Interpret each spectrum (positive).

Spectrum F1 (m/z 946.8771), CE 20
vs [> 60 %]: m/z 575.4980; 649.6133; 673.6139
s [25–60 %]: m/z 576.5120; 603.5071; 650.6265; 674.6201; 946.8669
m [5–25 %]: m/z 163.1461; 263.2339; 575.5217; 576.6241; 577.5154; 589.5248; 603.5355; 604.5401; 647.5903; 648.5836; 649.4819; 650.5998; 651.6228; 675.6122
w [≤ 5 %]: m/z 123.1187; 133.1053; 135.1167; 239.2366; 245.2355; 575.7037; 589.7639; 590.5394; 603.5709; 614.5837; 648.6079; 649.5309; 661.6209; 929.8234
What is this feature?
[M+NH4]+ of TG 57:2, C60H112O6 (rule-based lipid annotation). tR 10.5 min.
Peak formulas, by exact mass: 674.6201: C44H82O4+• | 673.6139: C44H81O4+ | 649.6133: C42H81O4+ | 603.5355: C39H71O4+ | 576.5120: C37H68O4+• | 575.5217: C34H71O6+

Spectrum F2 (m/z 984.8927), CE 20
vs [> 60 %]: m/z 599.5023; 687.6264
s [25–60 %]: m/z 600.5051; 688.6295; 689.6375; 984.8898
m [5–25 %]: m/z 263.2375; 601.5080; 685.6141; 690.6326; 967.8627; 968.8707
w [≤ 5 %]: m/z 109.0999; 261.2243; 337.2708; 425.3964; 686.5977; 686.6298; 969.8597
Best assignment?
triacylglycerol; TG 60:4; C63H114O6; [M+NH4]+. tR 10.5 min.
Peak formulas, by exact mass: 984.8898: precursor | 967.8627: C63H115O6+ (NH3 lost) | 687.6264: C45H83O4+ | 685.6141: C45H81O4+ | 599.5023: C39H67O4+ | 263.2375: C18H31O+

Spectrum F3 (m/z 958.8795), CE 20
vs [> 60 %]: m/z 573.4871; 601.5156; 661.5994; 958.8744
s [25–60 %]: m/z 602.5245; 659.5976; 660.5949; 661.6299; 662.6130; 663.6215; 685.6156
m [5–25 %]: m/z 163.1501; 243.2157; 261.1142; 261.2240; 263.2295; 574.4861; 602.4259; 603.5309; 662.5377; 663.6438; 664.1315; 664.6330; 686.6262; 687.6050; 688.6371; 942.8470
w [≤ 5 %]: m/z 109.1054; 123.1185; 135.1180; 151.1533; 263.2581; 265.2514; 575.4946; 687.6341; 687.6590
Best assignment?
Ion formula C61H116NO6+; adduct and structure open. Class: Glycerolipids. tR 10.5 min.
Peak formulas, by exact mass: 958.8744: precursor | 942.8470: C60H112NO6+ (CH4 lost) | 686.6262: C41H84NO6+ | 685.6156: C45H81O4+ | 662.5377: C40H72NO6+ | 661.5994: C42H79NO4+• | 660.5949: C42H78NO4+ | 659.5976: C43H79O4+ | 602.5245: C39H70O4+• | 601.5156: C39H69O4+ | 574.4861: C36H64NO4+ | 573.4871: C37H65O4+ | 265.2514: C18H33O+

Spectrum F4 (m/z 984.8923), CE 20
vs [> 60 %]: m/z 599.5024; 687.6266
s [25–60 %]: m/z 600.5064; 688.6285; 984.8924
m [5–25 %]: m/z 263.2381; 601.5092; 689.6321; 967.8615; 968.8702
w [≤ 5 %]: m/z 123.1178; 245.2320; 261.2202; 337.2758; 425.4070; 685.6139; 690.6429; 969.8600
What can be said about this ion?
triacylglycerol; TG 60:4; C63H114O6; [M+NH4]+. tR 10.5 min.
Peak formulas, by exact mass: 984.8924: precursor | 968.8702: C62H114NO6+ (CH4 lost) | 687.6266: C45H83O4+ | 599.5024: C39H67O4+ | 263.2381: C18H31O+ | 261.2202: C18H29O+

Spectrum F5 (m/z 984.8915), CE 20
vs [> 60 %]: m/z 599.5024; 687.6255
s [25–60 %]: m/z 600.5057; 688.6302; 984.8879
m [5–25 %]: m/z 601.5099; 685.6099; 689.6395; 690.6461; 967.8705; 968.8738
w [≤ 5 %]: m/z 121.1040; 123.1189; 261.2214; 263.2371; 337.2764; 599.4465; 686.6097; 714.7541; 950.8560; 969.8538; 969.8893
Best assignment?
Lipid: TG 60:4 (C63H114O6, [M+NH4]+). tR 10.6 min.
Peak formulas, by exact mass: 984.8879: precursor | 968.8738: C63H116O6+• | 967.8705: C63H115O6+ (NH3 lost) | 687.6255: C45H83O4+ | 686.6097: C44H80NO4+ | 685.6099: C45H81O4+ | 599.5024: C39H67O4+ | 263.2371: C18H31O+ | 261.2214: C18H29O+

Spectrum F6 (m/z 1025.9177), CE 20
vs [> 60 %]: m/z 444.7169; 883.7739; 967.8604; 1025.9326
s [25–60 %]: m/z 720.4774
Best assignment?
Ion formula C65H121N2O6+; adduct and structure open. Another ion of the same compound would help confirm this. tR 10.5 min.
Peak formulas, by exact mass: 1025.9326: precursor | 967.8604: C62H113NO6+• | 883.7739: C57H103O6+ (C8H18N2 lost)

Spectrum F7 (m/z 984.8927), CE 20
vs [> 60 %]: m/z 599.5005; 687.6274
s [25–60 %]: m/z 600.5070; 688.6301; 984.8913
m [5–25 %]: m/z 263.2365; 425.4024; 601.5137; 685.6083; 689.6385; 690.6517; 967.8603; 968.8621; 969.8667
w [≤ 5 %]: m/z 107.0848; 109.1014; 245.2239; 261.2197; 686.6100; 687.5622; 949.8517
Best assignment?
Ion formula C63H118NO6+; adduct and structure open. Class: Glycerolipids. tR 10.5 min.
Peak formulas, by exact mass: 984.8913: precursor | 687.6274: C45H83O4+ | 686.6100: C44H80NO4+ | 599.5005: C39H67O4+ | 263.2365: C18H31O+

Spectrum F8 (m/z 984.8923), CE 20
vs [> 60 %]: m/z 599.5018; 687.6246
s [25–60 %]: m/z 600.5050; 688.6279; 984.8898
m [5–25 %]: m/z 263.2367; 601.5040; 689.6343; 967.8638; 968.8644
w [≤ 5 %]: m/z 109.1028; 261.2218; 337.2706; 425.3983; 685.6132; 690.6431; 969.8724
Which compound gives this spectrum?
Ion formula C63H118NO6+; adduct and structure open. Class: Glycerolipids. tR 10.5 min.
Peak formulas, by exact mass: 984.8898: precursor | 968.8644: C62H114NO6+ (CH4 lost) | 967.8638: C63H115O6+ (NH3 lost) | 689.6343: C44H83NO4+• | 688.6279: C44H82NO4+ | 687.6246: C45H83O4+ | 599.5018: C39H67O4+ | 425.3983: C27H53O3+ | 263.2367: C18H31O+

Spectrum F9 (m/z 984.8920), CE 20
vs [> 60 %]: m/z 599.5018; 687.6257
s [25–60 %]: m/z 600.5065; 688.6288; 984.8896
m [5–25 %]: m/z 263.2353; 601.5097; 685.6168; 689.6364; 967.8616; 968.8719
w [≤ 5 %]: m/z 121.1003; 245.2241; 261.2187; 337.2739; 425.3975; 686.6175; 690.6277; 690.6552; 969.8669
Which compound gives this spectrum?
[M+NH4]+ of TG 60:4, C63H114O6 (rule-based lipid annotation). Only the total of carbons and double bonds is known. tR 10.5 min.
Peak formulas, by exact mass: 984.8896: precursor | 968.8719: C63H116O6+• | 687.6257: C45H83O4+ | 685.6168: C45H81O4+ | 599.5018: C39H67O4+ | 263.2353: C18H31O+

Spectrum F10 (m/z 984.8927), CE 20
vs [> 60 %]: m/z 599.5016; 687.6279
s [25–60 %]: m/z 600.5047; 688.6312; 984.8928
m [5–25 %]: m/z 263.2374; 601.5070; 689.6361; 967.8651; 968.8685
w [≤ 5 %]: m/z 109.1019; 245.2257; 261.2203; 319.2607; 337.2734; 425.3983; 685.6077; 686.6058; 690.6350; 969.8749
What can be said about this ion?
[M+NH4]+ of TG 60:4, C63H114O6 (rule-based lipid annotation). tR 10.5 min.
Peak formulas, by exact mass: 984.8928: precursor | 968.8685: C62H114NO6+ (CH4 lost) | 967.8651: C63H115O6+ (NH3 lost) | 687.6279: C45H83O4+ | 599.5016: C39H67O4+ | 263.2374: C18H31O+

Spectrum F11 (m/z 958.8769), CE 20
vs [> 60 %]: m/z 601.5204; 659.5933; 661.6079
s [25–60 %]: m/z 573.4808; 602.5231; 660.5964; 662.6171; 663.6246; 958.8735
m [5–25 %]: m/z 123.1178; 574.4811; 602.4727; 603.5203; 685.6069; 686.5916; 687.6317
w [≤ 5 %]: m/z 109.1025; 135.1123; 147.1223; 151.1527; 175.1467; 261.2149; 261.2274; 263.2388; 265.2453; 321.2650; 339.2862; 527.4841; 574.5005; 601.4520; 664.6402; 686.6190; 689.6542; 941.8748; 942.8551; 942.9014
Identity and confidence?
Ion formula C61H116NO6+; adduct and structure open. Class: Glycerolipids. tR 10.4 min.
Peak formulas, by exact mass: 958.8735: precursor | 687.6317: C45H83O4+ | 663.6246: C43H83O4+ | 659.5933: C43H79O4+ | 602.5231: C39H70O4+• | 601.5204: C39H69O4+ | 574.5005: C33H68NO6+ | 574.4811: C36H64NO4+ | 123.1178: C9H15+

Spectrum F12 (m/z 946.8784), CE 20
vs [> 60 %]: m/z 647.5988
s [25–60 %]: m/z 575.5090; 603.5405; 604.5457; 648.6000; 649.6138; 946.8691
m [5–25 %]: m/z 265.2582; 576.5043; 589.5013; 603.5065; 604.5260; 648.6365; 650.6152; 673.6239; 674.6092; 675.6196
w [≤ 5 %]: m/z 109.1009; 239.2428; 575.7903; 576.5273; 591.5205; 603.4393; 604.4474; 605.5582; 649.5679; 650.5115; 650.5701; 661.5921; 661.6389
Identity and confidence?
Ion formula C60H116NO6+; adduct and structure open. Class: Glycerolipids. tR 10.5 min.
Peak formulas, by exact mass: 946.8691: precursor | 674.6092: C43H80NO4+ | 649.6138: C42H81O4+ | 647.5988: C42H79O4+ | 604.5457: C39H72O4+• | 109.1009: C8H13+

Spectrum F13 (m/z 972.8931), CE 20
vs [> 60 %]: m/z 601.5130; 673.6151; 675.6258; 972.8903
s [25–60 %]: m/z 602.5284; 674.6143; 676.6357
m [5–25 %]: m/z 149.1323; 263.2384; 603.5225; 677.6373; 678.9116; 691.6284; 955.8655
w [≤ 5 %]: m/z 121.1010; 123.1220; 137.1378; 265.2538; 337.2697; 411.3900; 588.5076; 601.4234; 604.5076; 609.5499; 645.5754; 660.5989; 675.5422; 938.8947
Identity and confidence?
Best ion formula, uncertain: C62H118NO6+. tR 10.5 min.
Peak formulas, by exact mass: 972.8903: precursor | 955.8655: C62H115O6+ (NH3 lost) | 675.6258: C44H83O4+ | 673.6151: C44H81O4+ | 602.5284: C39H70O4+• | 265.2538: C18H33O+ | 263.2384: C18H31O+ | 149.1323: C11H17+

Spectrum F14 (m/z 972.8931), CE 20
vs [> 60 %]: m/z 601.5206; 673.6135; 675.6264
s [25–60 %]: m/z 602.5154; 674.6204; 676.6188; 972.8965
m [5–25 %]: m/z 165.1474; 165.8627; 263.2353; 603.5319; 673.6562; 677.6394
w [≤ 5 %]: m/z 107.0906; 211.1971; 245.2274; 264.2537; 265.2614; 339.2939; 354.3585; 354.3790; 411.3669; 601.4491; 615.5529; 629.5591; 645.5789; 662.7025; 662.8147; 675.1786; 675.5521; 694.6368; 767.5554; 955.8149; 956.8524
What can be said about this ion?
Ion formula C62H118NO6+; adduct and structure open. tR 10.5 min.
Peak formulas, by exact mass: 972.8965: precursor | 675.6264: C44H83O4+ | 674.6204: C44H82O4+• | 673.6135: C44H81O4+ | 603.5319: C39H71O4+ | 602.5154: C38H68NO4+ | 601.5206: C39H69O4+ | 263.2353: C18H31O+

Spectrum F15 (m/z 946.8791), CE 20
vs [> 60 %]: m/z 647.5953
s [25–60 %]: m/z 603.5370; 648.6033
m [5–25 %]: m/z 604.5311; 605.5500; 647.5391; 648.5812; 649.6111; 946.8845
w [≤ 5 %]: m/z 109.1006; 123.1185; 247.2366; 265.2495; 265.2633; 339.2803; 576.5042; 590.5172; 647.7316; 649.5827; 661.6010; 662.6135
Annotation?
[M+NH4]+ of TG 57:2, C60H112O6 (rule-based lipid annotation). tR 10.4 min.
Peak formulas, by exact mass: 946.8845: precursor | 649.6111: C42H81O4+ | 647.5953: C42H79O4+ | 605.5500: C39H73O4+ | 604.5311: C38H70NO4+ | 603.5370: C39H71O4+ | 109.1006: C8H13+

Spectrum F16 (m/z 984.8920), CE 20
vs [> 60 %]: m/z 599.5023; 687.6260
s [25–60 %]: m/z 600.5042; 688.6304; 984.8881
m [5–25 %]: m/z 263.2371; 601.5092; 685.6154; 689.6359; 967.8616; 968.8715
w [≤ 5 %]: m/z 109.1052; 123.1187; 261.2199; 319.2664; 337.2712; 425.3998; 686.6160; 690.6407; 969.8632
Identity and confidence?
Ion formula C63H118NO6+; adduct and structure open. Class: Glycerolipids. tR 10.5 min.
Peak formulas, by exact mass: 984.8881: precursor | 687.6260: C45H83O4+ | 685.6154: C45H81O4+ | 599.5023: C39H67O4+ | 263.2371: C18H31O+

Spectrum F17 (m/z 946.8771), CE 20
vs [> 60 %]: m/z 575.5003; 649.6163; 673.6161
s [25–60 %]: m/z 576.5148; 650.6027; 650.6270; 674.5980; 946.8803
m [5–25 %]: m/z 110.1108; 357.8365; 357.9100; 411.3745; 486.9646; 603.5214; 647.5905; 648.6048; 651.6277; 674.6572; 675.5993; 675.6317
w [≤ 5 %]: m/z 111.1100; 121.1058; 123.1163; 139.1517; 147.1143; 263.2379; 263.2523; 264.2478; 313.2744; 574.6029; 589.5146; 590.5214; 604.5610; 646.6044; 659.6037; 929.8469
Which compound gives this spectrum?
Lipid: TG 57:2 (C60H112O6, [M+NH4]+). tR 10.5 min.
Peak formulas, by exact mass: 946.8803: precursor | 675.6317: C44H83O4+ | 673.6161: C44H81O4+ | 649.6163: C42H81O4+ | 576.5148: C37H68O4+• | 575.5003: C37H67O4+

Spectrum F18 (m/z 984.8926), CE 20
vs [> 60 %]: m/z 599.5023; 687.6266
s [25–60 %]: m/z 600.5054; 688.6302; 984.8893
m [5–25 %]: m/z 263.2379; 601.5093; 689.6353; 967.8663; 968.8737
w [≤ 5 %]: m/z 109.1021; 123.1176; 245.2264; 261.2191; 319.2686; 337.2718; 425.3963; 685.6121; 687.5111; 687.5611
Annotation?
Lipid: TG 60:4 (C63H114O6, [M+NH4]+). tR 10.4 min.
Peak formulas, by exact mass: 984.8893: precursor | 968.8737: C63H116O6+• | 967.8663: C63H115O6+ (NH3 lost) | 687.6266: C45H83O4+ | 599.5023: C39H67O4+ | 263.2379: C18H31O+ | 245.2264: C18H29+

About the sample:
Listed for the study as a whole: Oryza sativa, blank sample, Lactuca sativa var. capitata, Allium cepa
Instrument: Waters Xevo G2 Q-Tof
Sample metadata: organism: Fagopyrum esculentum; tissue: seed; cultivar: Shinsyu oosoba
Data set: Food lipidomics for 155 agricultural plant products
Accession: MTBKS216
